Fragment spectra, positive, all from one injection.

{"Spectrum": 1, "ParentMz": 208.1339, "PrecursorCharge": "1+", "mass": [58.0656, 84.9601, 105.0704, 105.9635, 124.0398, 124.0623, 149.0602, 151.0758, 162.0936, 164.0054, 208.1333], "y": [55, 125, 105, 137, 96, 120, 999, 133, 72, 187, 385], "label": ["C3H8N+", "", "C8H9+", "", "C6H6NO2+ (loss of C6H12)", "", "C9H9O2+ (loss of C3H9N)", "C9H11O2+ (loss of C3H7N)", "", "", "C12H18NO2+ (precursor)"]}
Assignment: The ion is C12H18NO2+. Confidence 0.99. It comes off at 5.5 min.

{"Spectrum": 2, "ParentMz": 147.0769, "PrecursorCharge": "1+", "mass": [58.0291, 72.0446, 83.0242, 87.0556, 88.0396, 102.0554, 104.0709, 115.0506, 147.0769], "y": [59, 117, 56, 161, 619, 45, 55, 999, 617], "label": ["C2H4NO+ (loss of C3H7NO2)", "C3H6NO+ (loss of C2H5NO2)", "C3H3N2O+ (loss of C2H8O2)", "C3H7N2O+ (loss of C2H4O2)", "C3H6NO2+ (loss of C2H5NO)", "C4H8NO2+ (loss of CH3NO)", "C4H10NO2+ (loss of HNCO)", "C4H7N2O2+ (loss of CH4O)", "C5H11N2O3+ (precursor)"]}
Assignment: Likely formula C5H10N2O3 ([M+H]+, ion C5H11N2O3+). Confidence 0.99. It comes off at 5.5 min.
Ranked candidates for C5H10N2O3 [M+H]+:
4,5-dimethoxyimidazolidin-2-one, COC1NC(=O)NC1OC, p=0.34
not listed, p=0.66

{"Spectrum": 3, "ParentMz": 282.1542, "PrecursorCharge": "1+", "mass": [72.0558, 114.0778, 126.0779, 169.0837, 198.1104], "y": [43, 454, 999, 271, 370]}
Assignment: No confident match or formula. It comes off at 5.6 min.

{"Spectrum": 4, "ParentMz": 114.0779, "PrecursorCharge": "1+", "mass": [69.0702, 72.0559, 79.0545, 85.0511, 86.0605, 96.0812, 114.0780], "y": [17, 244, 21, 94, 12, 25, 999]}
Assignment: Likely formula C3H7N5 ([M+H]+, ion C3H8N5+). Confidence 0.97. It comes off at 5.6 min.
Ranked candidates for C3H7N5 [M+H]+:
1,4-dihydro-1,3,5-triazine-2,6-diamine, NC1=NCN=C(N)N1, p=0.25
not listed, p=0.75

{"Spectrum": 5, "ParentMz": 231.0982, "PrecursorCharge": "1+", "mass": [60.0813, 70.0290, 84.0810, 84.9602, 85.0400, 86.0600, 87.0444, 89.0600, 99.0557, 113.0350, 122.9788, 126.0918, 128.9539, 130.0870, 141.0012, 158.0275, 172.0974, 213.1262], "y": [223, 999, 624, 264, 399, 239, 956, 289, 504, 789, 277, 406, 273, 877, 817, 504, 227, 279], "label": ["C3H10N+", "C3H4NO+", "C5H10N+", "", "C3H5N2O+", "C4H8NO+", "C4H7O2+", "C4H9O2+", "C4H7N2O+", "C4H5N2O2+", "", "C7H12NO+", "", "C6H12NO2+", "", "", "C8H14NO3+ (loss of CHNO2)", ""]}
Assignment: The ion is C9H15N2O5+. Confidence 0.97. It comes off at 5.6 min.

{"Spectrum": 6, "ParentMz": 132.1024, "PrecursorCharge": "1+", "mass": [62.0604, 70.0654, 72.0447, 86.0089, 86.0603, 86.0967, 87.9596, 88.0759, 90.0552, 100.0761, 104.0197, 114.0553, 114.0918, 115.0757, 115.0956, 132.1025], "y": [90, 71, 60, 60, 64, 480, 44, 55, 100, 999, 164, 63, 192, 66, 49, 585], "label": ["C2H8NO+ (loss of C4H6O)", "C4H8N+ (loss of C2H6O2)", "C3H6NO+ (loss of C3H8O)", "", "C4H8NO+ (loss of C2H6O)", "C5H12N+ (loss of CH2O2)", "", "C4H10NO+ (loss of C2H4O)", "C3H8NO2+ (loss of C3H6)", "C5H10NO+ (loss of CH4O)", "", "", "C6H12NO+ (loss of H2O)", "C6H11O2+ (loss of NH3)", "", "C6H14NO2+ (precursor)"]}
Assignment: Likely formula C6H13NO2 ([M+H]+, ion C6H14NO2+). Confidence 0.99. It comes off at 5.6 min.
Ranked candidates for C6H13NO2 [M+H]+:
Leucine, CC(C)CC(N)C(=O)O, p=0.13
NAE 4:0, CCCC(=O)NCCO, p=0.05
N-(2-hydroxyethyl)-2-methylpropanamide, CC(C)C(=O)NCCO, p=0.03
not listed, p=0.79

{"Spectrum": 7, "ParentMz": 201.0876, "PrecursorCharge": "1+", "mass": [57.0339, 59.0495, 73.0287, 83.0608, 84.9600, 85.0398, 85.0765, 87.0442, 94.0657, 95.0862, 101.0604, 109.1011, 113.0349, 114.0555, 124.9759, 137.0967, 142.0976, 144.1033], "y": [129, 141, 306, 112, 170, 111, 129, 109, 127, 154, 290, 129, 125, 999, 379, 119, 93, 177], "label": ["C3H5O+", "C3H7O+", "C3H5O2+", "C4H7N2+", "", "C3H5N2O+", "C4H9N2+", "C4H7O2+", "C6H8N+", "C7H11+", "C5H9O2+", "", "C4H5N2O2+ (loss of C4H8O2)", "C5H8NO2+ (loss of C3H5NO2)", "", "", "", ""]}
Assignment: The ion is C8H13N2O4+. Confidence 0.95. It comes off at 5.6 min.

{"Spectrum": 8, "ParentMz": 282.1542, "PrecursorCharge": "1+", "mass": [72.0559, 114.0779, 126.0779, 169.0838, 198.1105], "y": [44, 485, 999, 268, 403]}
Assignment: Unknown. It comes off at 5.7 min.

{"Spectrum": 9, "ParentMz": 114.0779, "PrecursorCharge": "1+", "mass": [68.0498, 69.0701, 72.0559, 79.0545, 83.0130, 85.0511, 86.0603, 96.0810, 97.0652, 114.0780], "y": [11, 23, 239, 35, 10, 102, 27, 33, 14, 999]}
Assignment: Likely formula C3H7N5 ([M+H]+, ion C3H8N5+). Confidence 0.98. It comes off at 5.7 min.
Ranked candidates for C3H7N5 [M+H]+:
1,4-dihydro-1,3,5-triazine-2,6-diamine, NC1=NCN=C(N)N1, p=0.25
not listed, p=0.75

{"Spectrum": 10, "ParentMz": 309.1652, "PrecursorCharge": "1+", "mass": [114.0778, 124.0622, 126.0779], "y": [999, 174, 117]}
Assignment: No annotation. It comes off at 5.7 min.

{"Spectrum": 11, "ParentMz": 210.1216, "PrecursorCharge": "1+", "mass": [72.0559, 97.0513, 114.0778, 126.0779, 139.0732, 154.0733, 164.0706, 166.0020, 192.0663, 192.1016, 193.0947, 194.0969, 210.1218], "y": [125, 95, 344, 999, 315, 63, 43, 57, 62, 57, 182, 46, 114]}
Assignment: Likely formula C6H11N9 ([M+H]+, ion C6H12N9+). Confidence 0.91. It comes off at 5.7 min.

{"Spectrum": 12, "ParentMz": 231.0983, "PrecursorCharge": "1+", "mass": [60.0448, 70.0291, 84.0812, 85.0401, 86.0605, 87.0443, 89.0599, 95.0494, 99.0557, 113.0350, 114.0557, 126.0922, 127.0505, 127.0872, 130.0867, 141.0010, 158.0278, 189.1608], "y": [227, 607, 850, 973, 461, 921, 364, 297, 387, 915, 233, 712, 969, 999, 727, 869, 656, 322], "label": ["C2H6NO+", "C3H4NO+", "C5H10N+", "C3H5N2O+", "C4H8NO+", "C4H7O2+", "C4H9O2+", "C6H7O+", "C4H7N2O+", "C4H5N2O2+", "C5H8NO2+", "C7H12NO+", "C5H7N2O2+", "C6H11N2O+", "C6H12NO2+", "", "", ""]}
Assignment: The ion is C9H15N2O5+. Confidence 0.97. It comes off at 5.7 min.

{"Spectrum": 13, "ParentMz": 132.1024, "PrecursorCharge": "1+", "mass": [62.0604, 70.0654, 72.0447, 72.0811, 86.0602, 86.0967, 87.9595, 88.0760, 90.0553, 100.0760, 104.0194, 114.0554, 114.0919, 115.0759, 132.1024], "y": [63, 57, 58, 70, 54, 391, 43, 94, 120, 999, 115, 54, 150, 45, 468], "label": ["C2H8NO+ (loss of C4H6O)", "C4H8N+ (loss of C2H6O2)", "C3H6NO+ (loss of C3H8O)", "C4H10N+ (loss of C2H4O2)", "C4H8NO+ (loss of C2H6O)", "C5H12N+ (loss of CH2O2)", "", "C4H10NO+ (loss of C2H4O)", "C3H8NO2+ (loss of C3H6)", "C5H10NO+ (loss of CH4O)", "", "", "C6H12NO+ (loss of H2O)", "C6H11O2+ (loss of NH3)", "C6H14NO2+ (precursor)"]}
Assignment: Likely formula C6H13NO2 ([M+H]+, ion C6H14NO2+). Confidence 0.99. It comes off at 5.7 min.
Ranked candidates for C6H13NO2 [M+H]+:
Leucine, CC(C)CC(N)C(=O)O, p=0.13
NAE 4:0, CCCC(=O)NCCO, p=0.05
N-(2-hydroxyethyl)-2-methylpropanamide, CC(C)C(=O)NCCO, p=0.03
not listed, p=0.79

{"Spectrum": 14, "ParentMz": 201.0876, "PrecursorCharge": "1+", "mass": [55.0545, 57.0339, 73.0286, 85.0397, 87.0443, 95.0859, 97.1017, 100.0761, 101.0601, 111.0806, 113.0347, 114.0554, 124.9759, 139.0871, 141.1024, 142.0871, 155.1066, 155.1269], "y": [82, 194, 393, 75, 96, 74, 91, 76, 251, 90, 97, 999, 200, 163, 104, 268, 80, 67], "label": ["C4H7+", "C3H5O+", "C3H5O2+", "C3H5N2O+", "C4H7O2+", "C7H11+", "C7H13+", "C5H10NO+", "C5H9O2+", "C7H11O+ (loss of CH2N2O3)", "C4H5N2O2+ (loss of C4H8O2)", "C5H8NO2+ (loss of C3H5NO2)", "", "C7H11N2O+ (loss of CH2O3)", "", "C7H12NO2+ (loss of CHNO2)", "", ""]}
Assignment: The ion is C8H13N2O4+. Confidence 0.99. It comes off at 5.7 min.

{"Spectrum": 15, "ParentMz": 142.0980, "PrecursorCharge": "1+", "mass": [58.0656, 70.0653, 72.0811, 85.0763, 96.0811, 114.1030, 128.0197, 142.0979], "y": [77, 13, 192, 314, 26, 90, 16, 999], "label": ["C3H8N+ (loss of C3H4N2O)", "C4H8N+ (loss of C2H4N2O)", "C4H10N+ (loss of C2H2N2O)", "C4H9N2+ (loss of C2H3NO)", "", "C5H12N3+ (loss of CO)", "", "C6H12N3O+ (precursor)"]}
Assignment: The ion is C6H12N3O+. Possibly formed in the source. Confidence 1.00. It comes off at 5.7 min.

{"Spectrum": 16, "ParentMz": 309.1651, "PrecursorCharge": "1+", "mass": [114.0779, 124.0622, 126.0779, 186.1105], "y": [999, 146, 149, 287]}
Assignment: No confident match or formula. It comes off at 5.7 min.

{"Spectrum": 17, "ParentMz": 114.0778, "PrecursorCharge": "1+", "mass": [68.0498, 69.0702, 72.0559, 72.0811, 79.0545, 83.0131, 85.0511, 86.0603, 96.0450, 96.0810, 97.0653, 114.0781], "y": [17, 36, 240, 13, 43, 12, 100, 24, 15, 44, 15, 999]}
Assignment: Likely formula C3H7N5 ([M+H]+, ion C3H8N5+). Confidence 0.98. It comes off at 5.7 min.
Ranked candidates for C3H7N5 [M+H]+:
1,4-dihydro-1,3,5-triazine-2,6-diamine, NC1=NCN=C(N)N1, p=0.25
not listed, p=0.75

{"Spectrum": 18, "ParentMz": 145.0613, "PrecursorCharge": "1+", "mass": [56.0135, 70.0291, 72.0446, 74.0603, 74.0967, 83.9604, 85.0400, 100.0760, 113.0349, 117.0233, 145.0625], "y": [60, 999, 140, 85, 49, 56, 47, 94, 151, 62, 44], "label": ["C2H2NO+ (loss of C3H7NO2)", "C3H4NO+ (loss of C2H5NO2)", "C3H6NO+ (loss of C2H3NO2)", "C3H8NO+ (loss of C2HNO2)", "", "", "C3H5N2O+ (loss of C2H4O2)", "", "C4H5N2O2+ (loss of CH4O)", "", "C5H9N2O3+ (precursor)"]}
Assignment: Likely formula C5H8N2O3 ([M+H]+, ion C5H9N2O3+). Confidence 0.87. It comes off at 5.7 min.

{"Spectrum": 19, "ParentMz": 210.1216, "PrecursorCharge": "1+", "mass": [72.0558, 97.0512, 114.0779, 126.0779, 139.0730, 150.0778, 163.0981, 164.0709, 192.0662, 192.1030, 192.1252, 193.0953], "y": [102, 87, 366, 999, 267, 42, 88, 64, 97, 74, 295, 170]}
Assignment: Likely formula C6H11N9 ([M+H]+, ion C6H12N9+). Confidence 0.90. It comes off at 5.8 min.

{"Spectrum": 20, "ParentMz": 132.1024, "PrecursorCharge": "1+", "mass": [62.0603, 70.0653, 72.0448, 72.0811, 86.0600, 86.0967, 87.9593, 88.0758, 90.0553, 90.0915, 100.0760, 104.0198, 114.0549, 114.0918, 115.0502, 115.0756, 132.1024], "y": [79, 62, 146, 251, 62, 398, 73, 88, 163, 86, 999, 107, 57, 186, 45, 54, 519], "label": ["C2H8NO+ (loss of C4H6O)", "C4H8N+ (loss of C2H6O2)", "C3H6NO+ (loss of C3H8O)", "C4H10N+ (loss of C2H4O2)", "C4H8NO+ (loss of C2H6O)", "C5H12N+ (loss of CH2O2)", "", "C4H10NO+ (loss of C2H4O)", "C3H8NO2+ (loss of C3H6)", "C4H12NO+ (loss of C2H2O)", "C5H10NO+ (loss of CH4O)", "", "", "C6H12NO+ (loss of H2O)", "", "C6H11O2+ (loss of NH3)", "C6H14NO2+ (precursor)"]}
Assignment: Likely formula C6H13NO2 ([M+H]+, ion C6H14NO2+). Confidence 0.98. It comes off at 5.8 min.
Ranked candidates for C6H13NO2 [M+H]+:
Leucine, CC(C)CC(N)C(=O)O, p=0.13
NAE 4:0, CCCC(=O)NCCO, p=0.05
N-(2-hydroxyethyl)-2-methylpropanamide, CC(C)C(=O)NCCO, p=0.03
not listed, p=0.79

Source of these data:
Instrument: Q Exactive
Study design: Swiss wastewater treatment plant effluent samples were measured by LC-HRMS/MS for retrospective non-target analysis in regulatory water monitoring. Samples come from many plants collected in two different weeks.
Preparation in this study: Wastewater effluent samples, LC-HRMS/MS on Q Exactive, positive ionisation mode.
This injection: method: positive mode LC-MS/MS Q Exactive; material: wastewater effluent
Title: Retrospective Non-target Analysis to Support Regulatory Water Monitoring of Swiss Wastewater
Keywords: wastewater, wastewater effluent
Repository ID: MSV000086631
